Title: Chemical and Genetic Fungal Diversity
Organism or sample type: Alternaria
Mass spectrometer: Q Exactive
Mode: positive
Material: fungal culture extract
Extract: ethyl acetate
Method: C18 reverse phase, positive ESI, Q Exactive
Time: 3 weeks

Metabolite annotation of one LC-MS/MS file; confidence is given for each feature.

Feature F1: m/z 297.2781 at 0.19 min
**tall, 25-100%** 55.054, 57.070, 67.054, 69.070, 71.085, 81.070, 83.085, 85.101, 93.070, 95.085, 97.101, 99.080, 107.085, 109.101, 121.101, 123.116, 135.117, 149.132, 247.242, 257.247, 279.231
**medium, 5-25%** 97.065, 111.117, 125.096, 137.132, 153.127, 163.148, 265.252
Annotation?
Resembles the [M+H]+ spectrum of FA 18:1 (m/z 283.2632); the precursor differs by +CH2. Likely C19H36O2, observed as [M+H]+. Likely change: one more CH2 (methylated form or homolog).
Peaks: 55.054 C4H7+; 57.070 C4H9+; 67.054 C5H7+; 69.070 C5H9+; 71.085 C5H11+; 81.070 C6H9+; 83.085 C6H11+; 85.101 C6H13+; 93.070 C7H9+; 95.085 C7H11+; 97.065 C6H9O+; 97.101 C7H13+; 99.080 C6H11O+; 107.085 C8H11+; 109.101 C8H13+; 111.117 C8H15+; 121.101 C9H13+; 123.116 C9H15+; 125.096 C8H13O+; 135.117 C10H15+; 137.132 C10H17+; 149.132 C11H17+; 153.127 C10H17O+; 163.148 C12H19+; 247.242 C18H31+; 265.252 C18H33O+

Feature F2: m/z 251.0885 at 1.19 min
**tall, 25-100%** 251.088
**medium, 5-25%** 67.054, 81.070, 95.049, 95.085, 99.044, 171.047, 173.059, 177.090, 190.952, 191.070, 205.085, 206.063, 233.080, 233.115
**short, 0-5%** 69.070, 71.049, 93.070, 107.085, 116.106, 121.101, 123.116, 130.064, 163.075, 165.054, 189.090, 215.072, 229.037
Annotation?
Ion formula C11H16NaO5+; adduct and structure open. This ion alone may not settle the call. Estimated probability 0.98.
Peaks: 67.054 C5H7+; 69.070 C5H9+; 71.049 C4H7O+; 81.070 C6H9+; 93.070 C7H9+; 95.049 C6H7O+; 95.085 C7H11+; 99.044 C5H7O2+; 107.085 C8H11+; 121.101 C9H13+; 123.116 C9H15+; 163.075 C10H11O2+; 165.054 C9H9O3+; 173.059 C11H9O2+; 177.090 C11H13O2+; 191.070 C11H11O3+; 251.088 C11H16NaO5+ (precursor)

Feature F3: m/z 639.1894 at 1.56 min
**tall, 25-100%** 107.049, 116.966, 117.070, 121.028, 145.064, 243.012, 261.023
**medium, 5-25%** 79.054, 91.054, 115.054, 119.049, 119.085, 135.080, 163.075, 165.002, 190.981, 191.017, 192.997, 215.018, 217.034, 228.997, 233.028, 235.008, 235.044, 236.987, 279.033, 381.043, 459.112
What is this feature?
Ion C29H35O16+; neutral C29H34O16, RDBE 13; structure open.
Peaks: 79.054 C6H7+; 91.054 C7H7+; 107.049 C7H7O+; 115.054 C9H7+; 117.070 C9H9+; 119.049 C8H7O+; 119.085 C9H11+; 121.028 C7H5O2+; 135.080 C9H11O+; 145.064 C10H9O+; 163.075 C10H11O2+; 165.002 C4H5O7+; 190.981 C5H3O8+; 191.017 C6H7O7+; 192.997 C5H5O8+; 215.018 C8H7O7+; 217.034 C8H9O7+; 228.997 C8H5O8+; 233.028 C8H9O8+; 235.008 C7H7O9+; 235.044 C8H11O8+; 236.987 C6H5O10+; 243.012 C9H7O8+; 261.023 C9H9O9+; 279.033 C9H11O10+; 459.112 C19H23O13+

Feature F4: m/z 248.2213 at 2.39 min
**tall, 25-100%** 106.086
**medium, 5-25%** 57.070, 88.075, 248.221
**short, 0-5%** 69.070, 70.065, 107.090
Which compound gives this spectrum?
Ion formula C13H30NO3+; adduct and structure open. Class: Organonitrogen compounds. Estimated probability 0.99.
Peaks: 57.070 C4H9+; 88.075 C4H10NO+; 106.086 C4H12NO2+; 248.221 C13H30NO3+ (precursor)

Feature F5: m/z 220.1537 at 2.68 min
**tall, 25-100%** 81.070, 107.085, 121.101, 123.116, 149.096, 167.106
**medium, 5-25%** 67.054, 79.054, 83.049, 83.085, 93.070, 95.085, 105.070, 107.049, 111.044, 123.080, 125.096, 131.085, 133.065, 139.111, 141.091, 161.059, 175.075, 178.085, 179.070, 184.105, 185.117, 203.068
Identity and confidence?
Ion C10H22NO4+, likely [M+NH4]+ of C10H18O4; structure open. Estimated probability 1.00.
Peaks: 67.054 C5H7+; 79.054 C6H7+; 81.070 C6H9+; 83.049 C5H7O+; 83.085 C6H11+; 93.070 C7H9+; 95.085 C7H11+; 105.070 C8H9+; 107.049 C7H7O+; 107.085 C8H11+; 111.044 C6H7O2+; 121.101 C9H13+; 123.080 C8H11O+; 123.116 C9H15+; 125.096 C8H13O+; 131.085 C10H11+; 139.111 C9H15O+; 141.091 C8H13O2+; 149.096 C10H13O+; 167.106 C10H15O2+; 185.117 C10H17O3+

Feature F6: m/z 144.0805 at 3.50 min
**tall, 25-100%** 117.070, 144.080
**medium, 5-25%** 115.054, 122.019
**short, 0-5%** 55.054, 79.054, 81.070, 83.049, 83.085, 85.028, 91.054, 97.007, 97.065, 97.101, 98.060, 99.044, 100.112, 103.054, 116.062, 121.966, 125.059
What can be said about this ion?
Ion formula C10H10N+; adduct and structure open. Estimated probability 1.00.
Peaks: 91.054 C7H7+; 115.054 C9H7+; 117.070 C9H9+; 144.080 C10H10N+ (precursor)

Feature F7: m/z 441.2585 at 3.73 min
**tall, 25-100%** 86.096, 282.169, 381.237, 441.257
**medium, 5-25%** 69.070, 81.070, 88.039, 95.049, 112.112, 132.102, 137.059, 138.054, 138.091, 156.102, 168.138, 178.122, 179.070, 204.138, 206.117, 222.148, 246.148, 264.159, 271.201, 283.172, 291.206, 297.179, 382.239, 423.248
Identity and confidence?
Level 4: C22H36N2O7 | [M+H]+.
Peaks: 69.070 C5H9+; 81.070 C6H9+; 86.096 C5H12N+; 88.039 C3H6NO2+; 95.049 C6H7O+; 112.112 C7H14N+; 132.102 C6H14NO2+; 137.059 C8H9O2+; 138.054 C7H8NO2+; 138.091 C8H12NO+; 156.102 C8H14NO2+; 168.138 C10H18NO+; 178.122 C11H16NO+; 179.070 C10H11O3+; 204.138 C13H18NO+; 206.117 C12H16NO2+; 222.148 C13H20NO2+; 246.148 C15H20NO2+; 264.159 C15H22NO3+; 271.201 C14H27N2O3+; 282.169 C15H24NO4+; 291.206 C17H27N2O2+; 297.179 C15H25N2O4+; 381.237 C20H33N2O5+; 423.248 C22H35N2O6+; 441.257 C22H37N2O7+ (precursor)

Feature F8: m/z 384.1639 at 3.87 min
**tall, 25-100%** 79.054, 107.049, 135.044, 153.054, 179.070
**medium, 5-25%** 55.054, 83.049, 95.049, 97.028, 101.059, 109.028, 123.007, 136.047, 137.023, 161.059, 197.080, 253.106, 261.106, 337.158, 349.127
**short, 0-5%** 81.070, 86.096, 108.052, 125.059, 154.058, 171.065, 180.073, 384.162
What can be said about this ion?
Ion C18H26NO8+, likely [M+NH4]+ of C18H22O8; structure open. Estimated probability 0.98.
Peaks: 55.054 C4H7+; 79.054 C6H7+; 83.049 C5H7O+; 95.049 C6H7O+; 97.028 C5H5O2+; 101.059 C5H9O2+; 107.049 C7H7O+; 109.028 C6H5O2+; 135.044 C8H7O2+; 137.023 C7H5O3+; 153.054 C8H9O3+; 161.059 C10H9O2+; 171.065 C8H11O4+; 179.070 C10H11O3+; 197.080 C10H13O4+; 253.106 C13H17O5+; 349.127 C18H21O7+; 384.162 C18H26NO8+ (precursor)

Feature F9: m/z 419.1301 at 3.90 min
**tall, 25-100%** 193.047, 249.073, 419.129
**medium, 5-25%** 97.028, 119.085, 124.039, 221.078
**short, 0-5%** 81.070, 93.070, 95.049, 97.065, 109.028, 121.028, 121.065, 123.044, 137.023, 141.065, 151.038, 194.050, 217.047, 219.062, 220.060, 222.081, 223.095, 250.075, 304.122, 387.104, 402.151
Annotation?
Ion C19H24NaO9+, likely [M+Na]+ of C19H24O9; structure open. Estimated probability 0.97.
Peaks: 97.028 C5H5O2+; 119.085 C9H11+; 193.047 C8H10NaO4+; 221.078 C10H14NaO4+; 249.073 C11H14NaO5+; 419.129 C19H24NaO9+ (precursor)

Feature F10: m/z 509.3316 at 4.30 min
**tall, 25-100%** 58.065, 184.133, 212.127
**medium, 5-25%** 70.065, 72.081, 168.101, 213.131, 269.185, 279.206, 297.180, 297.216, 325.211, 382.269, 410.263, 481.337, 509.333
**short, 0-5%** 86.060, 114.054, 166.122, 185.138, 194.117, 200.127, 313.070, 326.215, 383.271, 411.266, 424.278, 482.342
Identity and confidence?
Ion C26H45N4O6+, likely [M+H]+ of C26H44N4O6; structure open. Estimated probability 1.00.
Peaks: 58.065 C3H8N+; 70.065 C4H8N+; 72.081 C4H10N+; 168.101 C9H14NO2+; 184.133 C10H18NO2+; 200.127 C10H18NO3+; 212.127 C11H18NO3+; 269.185 C14H25N2O3+; 279.206 C16H27N2O2+; 297.180 C15H25N2O4+; 297.216 C16H29N2O3+; 325.211 C17H29N2O4+; 382.269 C20H36N3O4+; 410.263 C21H36N3O5+; 481.337 C25H45N4O5+; 509.333 C26H45N4O6+ (precursor)

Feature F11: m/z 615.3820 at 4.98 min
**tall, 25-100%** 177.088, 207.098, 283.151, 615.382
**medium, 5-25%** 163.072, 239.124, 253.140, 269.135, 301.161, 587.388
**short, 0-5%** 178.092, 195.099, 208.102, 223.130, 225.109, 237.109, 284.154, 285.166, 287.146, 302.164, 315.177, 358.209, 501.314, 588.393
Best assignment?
Ion C30H52N6NaO6+, likely [M+Na]+ of C30H52N6O6; structure open. This ion alone may not settle the call. Estimated probability 0.92.
Peaks: 587.388 C29H52N6NaO5+; 615.382 C30H52N6NaO6+ (precursor)

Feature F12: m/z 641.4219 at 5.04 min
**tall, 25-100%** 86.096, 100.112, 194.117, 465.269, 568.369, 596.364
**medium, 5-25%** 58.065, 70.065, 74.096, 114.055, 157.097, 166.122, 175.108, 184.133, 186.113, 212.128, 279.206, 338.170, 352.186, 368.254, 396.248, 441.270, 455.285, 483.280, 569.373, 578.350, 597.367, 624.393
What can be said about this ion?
Ion C31H57N6O8+, likely [M+NH4]+ of C31H53N5O8; structure open. Class: Peptidomimetics. Estimated probability 0.99.
Peaks: 58.065 C3H8N+; 70.065 C4H8N+; 74.096 C4H12N+; 86.096 C5H12N+; 100.112 C6H14N+; 114.055 C5H8NO2+; 157.097 C7H13N2O2+; 166.122 C10H16NO+; 175.108 C7H15N2O3+; 184.133 C10H18NO2+; 186.113 C9H16NO3+; 194.117 C11H16NO2+; 212.128 C11H18NO3+; 279.206 C16H27N2O2+; 338.170 C16H24N3O5+; 352.186 C17H26N3O5+; 368.254 C19H34N3O4+; 396.248 C20H34N3O5+; 441.270 C21H37N4O6+; 455.285 C22H39N4O6+; 465.269 C23H37N4O6+; 483.280 C23H39N4O7+; 568.369 C28H50N5O7+; 596.364 C29H50N5O8+; 624.393 C31H54N5O8+

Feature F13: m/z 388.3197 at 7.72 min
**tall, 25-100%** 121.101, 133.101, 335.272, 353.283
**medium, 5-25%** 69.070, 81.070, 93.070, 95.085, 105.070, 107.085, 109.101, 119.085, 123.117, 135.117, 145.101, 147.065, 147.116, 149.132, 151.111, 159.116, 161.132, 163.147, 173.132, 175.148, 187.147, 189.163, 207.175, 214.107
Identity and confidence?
Level 3: related to the [M+NH4]+ ion of 24-oxocholesterol (LMST01010133), CC(C)C(=O)CCC(C)C1CCC2C3CC=C4CC(O)CCC4(C)C3CCC12C, with -C2H6 (-30.0470 Da). So [M+NH4]+ of C25H38O2. Treat the relationship as a lead only.
Peaks: 69.070 C5H9+; 81.070 C6H9+; 93.070 C7H9+; 95.085 C7H11+; 105.070 C8H9+; 107.085 C8H11+; 109.101 C8H13+; 119.085 C9H11+; 121.101 C9H13+; 123.117 C9H15+; 133.101 C10H13+; 135.117 C10H15+; 145.101 C11H13+; 147.116 C11H15+; 149.132 C11H17+; 151.111 C10H15O+; 159.116 C12H15+; 161.132 C12H17+; 163.147 C12H19+; 173.132 C13H17+; 175.148 C13H19+; 187.147 C14H19+; 189.163 C14H21+; 335.272 C25H35+; 353.283 C25H37O+

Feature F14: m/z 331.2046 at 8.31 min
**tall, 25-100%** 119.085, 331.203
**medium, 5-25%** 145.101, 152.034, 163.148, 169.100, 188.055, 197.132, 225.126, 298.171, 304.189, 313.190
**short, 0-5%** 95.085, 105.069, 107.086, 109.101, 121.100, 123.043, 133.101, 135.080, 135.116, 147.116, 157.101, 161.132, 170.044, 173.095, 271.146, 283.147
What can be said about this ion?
Best ion formula, uncertain: C24H27O+. Estimated probability 0.76.
Peaks: 95.085 C7H11+; 105.069 C8H9+; 107.086 C8H11+; 109.101 C8H13+; 119.085 C9H11+; 121.100 C9H13+; 133.101 C10H13+; 135.080 C9H11O+; 135.116 C10H15+; 145.101 C11H13+; 147.116 C11H15+; 157.101 C12H13+; 161.132 C12H17+; 163.148 C12H19+; 169.100 C13H13+; 173.095 C12H13O+; 197.132 C15H17+; 225.126 C16H17O+; 271.146 C21H19+; 283.147 C22H19+; 298.171 C23H22+•; 331.203 C24H27O+ (precursor)

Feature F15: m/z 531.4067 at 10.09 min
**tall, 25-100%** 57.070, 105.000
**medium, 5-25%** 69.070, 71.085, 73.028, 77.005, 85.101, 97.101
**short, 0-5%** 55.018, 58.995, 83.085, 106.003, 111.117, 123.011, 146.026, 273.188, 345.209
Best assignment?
Ion formula C30H59O5S+; adduct and structure open. Class: Carboxylic acids and derivatives. Estimated probability 1.00.
Peaks: 57.070 C4H9+; 69.070 C5H9+; 71.085 C5H11+; 73.028 C3H5O2+; 77.005 C2H5OS+; 85.101 C6H13+; 97.101 C7H13+; 105.000 C3H5O2S+; 111.117 C8H15+

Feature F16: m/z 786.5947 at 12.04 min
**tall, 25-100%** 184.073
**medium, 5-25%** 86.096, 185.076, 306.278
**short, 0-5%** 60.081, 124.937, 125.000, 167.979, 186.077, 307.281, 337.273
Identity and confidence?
Ion formula C44H85NO8P+; adduct and structure open. Class: Glycerophospholipids. Estimated probability 1.00.
Peaks: 86.096 C5H12N+; 125.000 C2H6O4P+; 184.073 C5H15NO4P+; 306.278 C20H36NO+
